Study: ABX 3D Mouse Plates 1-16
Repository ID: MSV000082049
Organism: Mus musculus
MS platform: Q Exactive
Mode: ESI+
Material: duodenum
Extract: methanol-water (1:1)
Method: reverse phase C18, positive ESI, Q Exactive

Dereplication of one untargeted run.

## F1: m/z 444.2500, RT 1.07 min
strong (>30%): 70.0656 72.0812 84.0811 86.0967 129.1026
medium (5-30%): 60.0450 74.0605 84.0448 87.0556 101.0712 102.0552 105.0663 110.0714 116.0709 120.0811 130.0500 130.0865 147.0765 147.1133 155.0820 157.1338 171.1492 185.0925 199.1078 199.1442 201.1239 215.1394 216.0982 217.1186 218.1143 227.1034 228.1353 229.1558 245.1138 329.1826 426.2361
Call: Ion C24H34N3O5+; neutral C24H33N3O5, RDBE 10; structure open.
Peak formulas, by exact mass: 60.0450 = C2H6NO+ | 70.0656 = C4H8N+ | 72.0812 = C4H10N+ | 74.0605 = C3H8NO+ | 84.0448 = C4H6NO+ | 84.0811 = C5H10N+ | 86.0967 = C5H12N+ | 87.0556 = C3H7N2O+ | 101.0712 = C4H9N2O+ | 102.0552 = C4H8NO2+ | 105.0663 = C3H9N2O2+ | 110.0714 = C5H8N3+ | 116.0709 = C5H10NO2+ | 120.0811 = C8H10N+ | 130.0500 = C5H8NO3+ | 130.0865 = C6H12NO2+ | 147.0765 = C5H11N2O3+ | 147.1133 = C6H15N2O2+ | 155.0820 = C7H11N2O2+ | 157.1338 = C8H17N2O+ | 171.1492 = C9H19N2O+ | 185.0925 = C8H13N2O3+ | 199.1078 = C9H15N2O3+ | 199.1442 = C10H19N2O2+ | 201.1239 = C9H17N2O3+ | 215.1394 = C10H19N2O3+ | 216.0982 = C8H14N3O4+ | 217.1186 = C9H17N2O4+ | 218.1143 = C8H16N3O4+ | 227.1034 = C10H15N2O4+ | 228.1353 = C10H18N3O3+ | 229.1558 = C11H21N2O3+ | 245.1138 = C10H17N2O5+

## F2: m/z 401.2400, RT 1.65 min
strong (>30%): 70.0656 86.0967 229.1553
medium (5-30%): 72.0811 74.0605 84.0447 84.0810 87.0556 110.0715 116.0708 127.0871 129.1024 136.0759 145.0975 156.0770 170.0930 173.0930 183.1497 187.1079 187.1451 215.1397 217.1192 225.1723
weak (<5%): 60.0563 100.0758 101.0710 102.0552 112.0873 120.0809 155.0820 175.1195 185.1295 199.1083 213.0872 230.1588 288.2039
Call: Likely formula C18H32N4O6 ([M+H]+, ion C18H33N4O6+).
Peak formulas, by exact mass: 70.0656 = C4H8N+ | 72.0811 = C4H10N+ | 74.0605 = C3H8NO+ | 84.0447 = C4H6NO+ | 84.0810 = C5H10N+ | 86.0967 = C5H12N+ | 87.0556 = C3H7N2O+ | 110.0715 = C5H8N3+ | 116.0708 = C5H10NO2+ | 127.0871 = C6H11N2O+ | 136.0759 = C8H10NO+ | 145.0975 = C6H13N2O2+ | 155.0820 = C7H11N2O2+ | 156.0770 = C6H10N3O2+ | 170.0930 = C7H12N3O2+ | 173.0930 = C7H13N2O3+ | 183.1497 = C10H19N2O+ | 187.1079 = C8H15N2O3+ | 187.1451 = C9H19N2O2+ | 215.1397 = C10H19N2O3+ | 217.1192 = C9H17N2O4+ | 225.1723 = C11H21N4O+ | 229.1553 = C11H21N2O3+

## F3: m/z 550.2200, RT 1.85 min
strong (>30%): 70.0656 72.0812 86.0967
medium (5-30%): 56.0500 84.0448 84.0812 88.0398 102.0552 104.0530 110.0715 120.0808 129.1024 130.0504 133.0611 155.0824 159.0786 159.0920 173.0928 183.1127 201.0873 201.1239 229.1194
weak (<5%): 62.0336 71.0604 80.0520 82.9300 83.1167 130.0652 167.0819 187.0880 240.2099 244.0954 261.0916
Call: The ion is C21H36N5O10S+.
Peak formulas, by exact mass: 56.0500 = C3H6N+ | 70.0656 = C4H8N+ | 71.0604 = C3H7N2+ | 72.0812 = C4H10N+ | 84.0448 = C4H6NO+ | 84.0812 = C5H10N+ | 86.0967 = C5H12N+ | 88.0398 = C3H6NO2+ | 102.0552 = C4H8NO2+ | 104.0530 = C4H10NS+ | 110.0715 = C5H8N3+ | 120.0808 = C8H10N+ | 130.0504 = C5H8NO3+ | 130.0652 = C9H8N+ | 133.0611 = C4H9N2O3+ | 155.0824 = C7H11N2O2+ | 159.0920 = C10H11N2+ | 173.0928 = C7H13N2O3+ | 183.1127 = C9H15N2O2+ | 201.0873 = C8H13N2O4+ | 201.1239 = C9H17N2O3+ | 229.1194 = C10H17N2O4+

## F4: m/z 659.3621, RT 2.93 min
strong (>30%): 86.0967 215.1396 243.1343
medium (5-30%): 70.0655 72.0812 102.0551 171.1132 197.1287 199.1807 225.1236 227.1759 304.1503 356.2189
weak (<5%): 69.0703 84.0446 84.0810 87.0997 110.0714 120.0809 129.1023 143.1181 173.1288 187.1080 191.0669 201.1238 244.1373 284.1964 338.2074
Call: Likely formula C29H50N6O11 ([M+H]+, ion C29H51N6O11+).
Peak formulas, by exact mass: 70.0655 = C4H8N+ | 72.0812 = C4H10N+ | 86.0967 = C5H12N+ | 102.0551 = C4H8NO2+ | 171.1132 = C8H15N2O2+ | 187.1080 = C8H15N2O3+ | 197.1287 = C10H17N2O2+ | 199.1807 = C11H23N2O+ | 215.1396 = C10H19N2O3+ | 225.1236 = C11H17N2O3+ | 227.1759 = C12H23N2O2+ | 243.1343 = C11H19N2O4+ | 304.1503 = C12H22N3O6+ | 356.2189 = C17H30N3O5+

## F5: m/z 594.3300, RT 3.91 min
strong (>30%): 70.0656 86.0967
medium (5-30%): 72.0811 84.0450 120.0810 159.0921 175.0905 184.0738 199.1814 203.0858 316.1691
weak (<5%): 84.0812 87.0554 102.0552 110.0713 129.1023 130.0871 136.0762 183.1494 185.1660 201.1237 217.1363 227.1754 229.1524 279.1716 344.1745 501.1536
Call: The ion is C29H48N5O6S+.
Peak formulas, by exact mass: 70.0656 = C4H8N+ | 72.0811 = C4H10N+ | 84.0450 = C4H6NO+ | 86.0967 = C5H12N+ | 120.0810 = C8H10N+ | 159.0921 = C10H11N2+ | 175.0905 = C7H15N2OS+ | 199.1814 = C11H23N2O+
